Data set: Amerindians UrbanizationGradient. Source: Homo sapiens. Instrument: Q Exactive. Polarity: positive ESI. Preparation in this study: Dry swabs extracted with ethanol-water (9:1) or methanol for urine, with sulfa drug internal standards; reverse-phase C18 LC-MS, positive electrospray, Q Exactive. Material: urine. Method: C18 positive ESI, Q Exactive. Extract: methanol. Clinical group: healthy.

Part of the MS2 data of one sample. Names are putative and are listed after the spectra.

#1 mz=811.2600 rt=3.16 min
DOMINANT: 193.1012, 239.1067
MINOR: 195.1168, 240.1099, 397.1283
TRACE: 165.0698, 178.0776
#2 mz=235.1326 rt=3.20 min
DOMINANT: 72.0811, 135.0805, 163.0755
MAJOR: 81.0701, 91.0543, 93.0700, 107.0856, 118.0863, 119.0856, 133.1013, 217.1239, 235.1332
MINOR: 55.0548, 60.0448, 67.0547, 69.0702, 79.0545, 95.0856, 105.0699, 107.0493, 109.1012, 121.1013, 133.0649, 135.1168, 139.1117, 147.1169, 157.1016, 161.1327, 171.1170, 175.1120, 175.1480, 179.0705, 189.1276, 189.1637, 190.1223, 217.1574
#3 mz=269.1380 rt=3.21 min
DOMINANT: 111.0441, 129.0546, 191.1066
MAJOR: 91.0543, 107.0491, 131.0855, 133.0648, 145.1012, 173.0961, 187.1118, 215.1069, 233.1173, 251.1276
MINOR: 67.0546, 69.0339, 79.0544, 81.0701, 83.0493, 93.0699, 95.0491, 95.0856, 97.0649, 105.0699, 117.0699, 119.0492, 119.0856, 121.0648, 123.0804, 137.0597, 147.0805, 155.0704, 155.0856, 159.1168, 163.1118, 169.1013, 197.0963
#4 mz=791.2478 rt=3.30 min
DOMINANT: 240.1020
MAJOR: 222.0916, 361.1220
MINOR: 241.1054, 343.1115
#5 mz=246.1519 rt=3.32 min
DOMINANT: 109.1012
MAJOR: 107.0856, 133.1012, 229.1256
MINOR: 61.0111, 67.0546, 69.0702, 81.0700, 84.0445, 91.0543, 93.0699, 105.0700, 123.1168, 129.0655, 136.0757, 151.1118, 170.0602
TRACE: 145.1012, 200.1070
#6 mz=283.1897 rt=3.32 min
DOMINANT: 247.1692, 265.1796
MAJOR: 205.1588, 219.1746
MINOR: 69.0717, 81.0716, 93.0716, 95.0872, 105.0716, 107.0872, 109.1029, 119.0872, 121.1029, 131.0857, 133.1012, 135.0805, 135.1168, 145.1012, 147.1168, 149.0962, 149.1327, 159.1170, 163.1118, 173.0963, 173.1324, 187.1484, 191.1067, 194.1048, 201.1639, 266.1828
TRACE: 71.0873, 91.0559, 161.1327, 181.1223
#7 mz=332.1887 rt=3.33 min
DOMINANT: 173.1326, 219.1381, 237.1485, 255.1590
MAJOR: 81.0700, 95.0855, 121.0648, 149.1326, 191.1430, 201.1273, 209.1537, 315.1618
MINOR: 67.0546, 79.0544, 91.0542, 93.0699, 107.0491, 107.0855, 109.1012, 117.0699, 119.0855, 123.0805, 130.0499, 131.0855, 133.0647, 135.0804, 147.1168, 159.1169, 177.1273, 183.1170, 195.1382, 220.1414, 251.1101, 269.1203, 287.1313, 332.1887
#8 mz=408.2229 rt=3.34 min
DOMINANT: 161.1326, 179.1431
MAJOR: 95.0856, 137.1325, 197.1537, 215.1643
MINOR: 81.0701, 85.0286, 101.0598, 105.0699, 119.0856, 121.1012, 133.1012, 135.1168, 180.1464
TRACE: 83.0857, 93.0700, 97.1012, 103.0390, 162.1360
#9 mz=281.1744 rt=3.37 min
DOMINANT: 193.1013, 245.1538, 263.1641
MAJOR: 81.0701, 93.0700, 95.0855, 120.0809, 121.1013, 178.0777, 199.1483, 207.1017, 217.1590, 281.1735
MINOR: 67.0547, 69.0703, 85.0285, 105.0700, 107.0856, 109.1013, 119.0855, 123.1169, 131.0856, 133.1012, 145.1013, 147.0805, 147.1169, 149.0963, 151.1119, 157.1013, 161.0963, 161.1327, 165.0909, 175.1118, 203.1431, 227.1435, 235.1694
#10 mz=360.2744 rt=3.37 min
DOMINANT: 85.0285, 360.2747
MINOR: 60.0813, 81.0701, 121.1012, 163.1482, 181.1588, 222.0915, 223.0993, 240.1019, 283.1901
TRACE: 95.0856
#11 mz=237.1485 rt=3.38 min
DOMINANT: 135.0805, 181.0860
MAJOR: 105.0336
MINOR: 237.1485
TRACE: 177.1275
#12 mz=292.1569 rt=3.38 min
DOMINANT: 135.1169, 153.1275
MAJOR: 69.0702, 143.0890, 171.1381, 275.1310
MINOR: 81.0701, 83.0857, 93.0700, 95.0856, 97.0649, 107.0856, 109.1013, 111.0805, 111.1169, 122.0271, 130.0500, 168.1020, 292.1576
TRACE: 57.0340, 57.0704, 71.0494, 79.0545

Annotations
1 (811.2600): Unassigned.
2 (235.1326): Composition C14H19O3+; not identified further.
Peak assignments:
  m/z 235.1332 C14H19O3+ (precursor)
  m/z 189.1276 C13H17O+ loss of CH2O2
  m/z 179.0705 C10H11O3+ loss of C4H8
  m/z 175.1120 C12H15O+ loss of C2H4O2
  m/z 171.1170 C13H15+ loss of CH2O2 + H2O
  m/z 163.0755 C10H11O2+ loss of C4H8O
  m/z 161.1327 C12H17+ loss of C2H2O3
  m/z 157.1016 C12H13+ loss of C2H6O3
  m/z 147.1169 C11H15+ loss of C3H4O3
  m/z 139.1117 C9H15O+ loss of C5H4O2
  m/z 135.1168 C10H15+
  m/z 135.0805 C9H11O+
  m/z 133.1013 C10H13+
  m/z 133.0649 C9H9O+
  m/z 121.1013 C9H13+
  m/z 119.0856 C9H11+
  m/z 109.1012 C8H13+
  m/z 107.0856 C8H11+
  m/z 107.0493 C7H7O+
  m/z 105.0699 C8H9+
  m/z 95.0856 C7H11+
  m/z 93.0700 C7H9+
  m/z 91.0543 C7H7+
  m/z 81.0701 C6H9+
  m/z 79.0545 C6H7+
  m/z 69.0702 C5H9+
  m/z 67.0547 C5H7+
  m/z 55.0548 C4H7+
3 (269.1380): C14H21O5+; most likely C14H20O5 as [M+H]+. No structure assigned.
Peak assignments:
  m/z 251.1276 C14H19O4+ loss of H2O
  m/z 233.1173 C14H17O3+ loss of 2 H2O
  m/z 215.1069 C14H15O2+ loss of 3 H2O
  m/z 197.0963 C14H13O+ loss of H8O4
  m/z 191.1066 C12H15O2+ loss of C2H6O3
  m/z 187.1118 C13H15O+ loss of CH6O4
  m/z 173.0961 C12H13O+ loss of C2H8O4
  m/z 169.1013 C13H13+
  m/z 163.1118 C11H15O+
  m/z 159.1168 C12H15+
  m/z 155.0856 C12H11+
  m/z 155.0704 C8H11O3+
  m/z 147.0805 C10H11O+
  m/z 145.1012 C11H13+
  m/z 137.0597 C8H9O2+
  m/z 133.0648 C9H9O+
  m/z 131.0855 C10H11+
  m/z 129.0546 C6H9O3+
  m/z 123.0804 C8H11O+
  m/z 121.0648 C8H9O+
  m/z 119.0856 C9H11+
  m/z 119.0492 C8H7O+
  m/z 117.0699 C9H9+
  m/z 111.0441 C6H7O2+
  m/z 107.0491 C7H7O+
  m/z 105.0699 C8H9+
  m/z 97.0649 C6H9O+
  m/z 95.0856 C7H11+
  m/z 95.0491 C6H7O+
  m/z 93.0699 C7H9+
  m/z 91.0543 C7H7+
  m/z 83.0493 C5H7O+
  m/z 81.0701 C6H9+
  m/z 79.0544 C6H7+
  m/z 69.0339 C4H5O+
  m/z 67.0546 C5H7+
4 (791.2478): Not annotated.
5 (246.1519): Composition C12H24NO2S+; not identified further.
Peak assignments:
  m/z 229.1256 C12H21O2S+ loss of NH3
  m/z 151.1118 C10H15O+ loss of C2H9NOS
  m/z 145.1012 C11H13+
  m/z 133.1012 C10H13+
  m/z 123.1168 C9H15+
  m/z 109.1012 C8H13+
  m/z 107.0856 C8H11+
  m/z 105.0700 C8H9+
  m/z 93.0699 C7H9+
  m/z 91.0543 C7H7+
  m/z 84.0445 C4H6NO+
  m/z 81.0700 C6H9+
  m/z 69.0702 C5H9+
  m/z 67.0546 C5H7+
  m/z 61.0111 C2H5S+
6 (283.1897): C16H27O4+; most likely C16H26O4 as [M+H]+. No structure assigned.
Peak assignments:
  m/z 265.1796 C16H25O3+ loss of H2O
  m/z 247.1692 C16H23O2+ loss of 2 H2O
  m/z 219.1746 C15H23O+ loss of CH2O2 + H2O
  m/z 205.1588 C14H21O+ loss of C2H6O3
  m/z 201.1639 C15H21+ loss of CH6O4
  m/z 187.1484 C14H19+ loss of C2H8O4
  m/z 181.1223 C11H17O2+
  m/z 173.1324 C13H17+
  m/z 163.1118 C11H15O+
  m/z 161.1327 C12H17+
  m/z 149.1327 C11H17+
  m/z 149.0962 C10H13O+
  m/z 147.1168 C11H15+
  m/z 145.1012 C11H13+
  m/z 135.1168 C10H15+
  m/z 135.0805 C9H11O+
  m/z 133.1012 C10H13+
  m/z 131.0857 C10H11+
7 (332.1887): Composition C16H30NO4S+; not identified further.
Peak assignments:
  m/z 332.1887 C16H30NO4S+ (precursor)
  m/z 315.1618 C16H27O4S+ loss of NH3
  m/z 287.1313 C14H23O4S+ loss of C2H7N
  m/z 269.1203 C14H21O3S+ loss of C2H9NO
  m/z 255.1590 C14H23O4+ loss of C2H7NS
  m/z 251.1101 C14H19O2S+ loss of C2H11NO2
  m/z 237.1485 C14H21O3+ loss of C2H9NOS
  m/z 219.1381 C14H19O2+
  m/z 209.1537 C13H21O2+
  m/z 201.1273 C14H17O+
  m/z 195.1382 C12H19O2+
  m/z 191.1430 C13H19O+
  m/z 183.1170 C14H15+
  m/z 177.1273 C12H17O+
  m/z 173.1326 C13H17+
  m/z 159.1169 C12H15+
  m/z 149.1326 C11H17+
  m/z 147.1168 C11H15+
  m/z 135.0804 C9H11O+
  m/z 133.0647 C9H9O+
  m/z 131.0855 C10H11+
  m/z 123.0805 C8H11O+
  m/z 121.0648 C8H9O+
  m/z 119.0855 C9H11+
  m/z 117.0699 C9H9+
  m/z 109.1012 C8H13+
  m/z 107.0855 C8H11+
  m/z 107.0491 C7H7O+
  m/z 95.0855 C7H11+
  m/z 93.0699 C7H9+
  m/z 91.0542 C7H7+
  m/z 81.0700 C6H9+
  m/z 79.0544 C6H7+
  m/z 67.0546 C5H7+
8 (408.2229): C18H34NO9+; most likely C18H30O9 as [M+NH4]+. No structure assigned.
Peak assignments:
  m/z 215.1643 C12H23O3+
  m/z 197.1537 C12H21O2+
  m/z 179.1431 C12H19O+
  m/z 161.1326 C12H17+
  m/z 137.1325 C10H17+
  m/z 135.1168 C10H15+
  m/z 133.1012 C10H13+
  m/z 121.1012 C9H13+
  m/z 119.0856 C9H11+
  m/z 105.0699 C8H9+
  m/z 103.0390 C4H7O3+
  m/z 101.0598 C5H9O2+
  m/z 97.1012 C7H13+
  m/z 95.0856 C7H11+
  m/z 93.0700 C7H9+
  m/z 85.0286 C4H5O2+
  m/z 83.0857 C6H11+
  m/z 81.0701 C6H9+
9 (281.1744): Precursor ion composition C16H25O4+; no structure assigned.
Peak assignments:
  m/z 281.1735 C16H25O4+ (precursor)
  m/z 263.1641 C16H23O3+ loss of H2O
  m/z 245.1538 C16H21O2+ loss of 2 H2O
  m/z 235.1694 C15H23O2+ loss of CH2O2
  m/z 227.1435 C16H19O+ loss of 3 H2O
  m/z 217.1590 C15H21O+ loss of CH2O2 + H2O
  m/z 207.1017 C12H15O3+ loss of C4H10O
  m/z 203.1431 C14H19O+ loss of C2H6O3
  m/z 199.1483 C15H19+ loss of CH6O4
  m/z 193.1013 C15H13+ loss of CH12O4
  m/z 175.1118 C12H15O+
  m/z 165.0909 C10H13O2+
  m/z 161.1327 C12H17+
  m/z 161.0963 C11H13O+
  m/z 151.1119 C10H15O+
  m/z 149.0963 C10H13O+
  m/z 147.1169 C11H15+
  m/z 147.0805 C10H11O+
  m/z 145.1013 C11H13+
  m/z 133.1012 C10H13+
  m/z 131.0856 C10H11+
  m/z 123.1169 C9H15+
  m/z 121.1013 C9H13+
  m/z 119.0855 C9H11+
  m/z 109.1013 C8H13+
  m/z 107.0856 C8H11+
  m/z 105.0700 C8H9+
  m/z 95.0855 C7H11+
  m/z 93.0700 C7H9+
  m/z 85.0285 C4H5O2+
  m/z 81.0701 C6H9+
  m/z 69.0703 C5H9+
  m/z 67.0547 C5H7+
10 (360.2744): Level 3: CAR 12:0;O | C19H37NO5 | [M+H]+.
Peak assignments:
  m/z 360.2747 C19H38NO5+ (precursor)
  m/z 283.1901 C16H27O4+ loss of C3H11NO
  m/z 181.1588 C12H21O+
  m/z 163.1482 C12H19+
  m/z 121.1012 C9H13+
  m/z 95.0856 C7H11+
  m/z 85.0285 C4H5O2+
  m/z 81.0701 C6H9+
  m/z 60.0813 C3H10N+
11 (237.1485): Composition C14H21O3+; not identified further.
Peak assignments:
  m/z 237.1485 C14H21O3+ (precursor)
  m/z 181.0860 C10H13O3+ loss of C4H8
  m/z 177.1275 C12H17O+ loss of C2H4O2
  m/z 135.0805 C9H11O+
  m/z 105.0336 C7H5O+
12 (292.1569): C13H26NO4S+; most likely C13H25NO4S as [M+H]+. No structure assigned.
Peak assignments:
  m/z 292.1576 C13H26NO4S+ (precursor)
  m/z 275.1310 C13H23O4S+ loss of NH3
  m/z 171.1381 C10H19O2+
  m/z 168.1020 C9H14NO2+
  m/z 153.1275 C10H17O+
  m/z 143.0890 C8H15S+
  m/z 135.1169 C10H15+
  m/z 130.0500 C5H8NO3+
  m/z 122.0271 C3H8NO2S+
  m/z 111.1169 C8H15+
  m/z 111.0805 C7H11O+
  m/z 109.1013 C8H13+
  m/z 107.0856 C8H11+
  m/z 97.0649 C6H9O+
  m/z 95.0856 C7H11+
  m/z 93.0700 C7H9+
  m/z 83.0857 C6H11+
  m/z 81.0701 C6H9+
  m/z 79.0545 C6H7+
  m/z 71.0494 C4H7O+
  m/z 69.0702 C5H9+
  m/z 57.0704 C4H9+
  m/z 57.0340 C3H5O+
Candidates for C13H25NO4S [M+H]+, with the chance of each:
  0.17 CCCCCCCC(CC(=O)O)SCC(N)C(=O)O (in silico)
  0.83 none of these
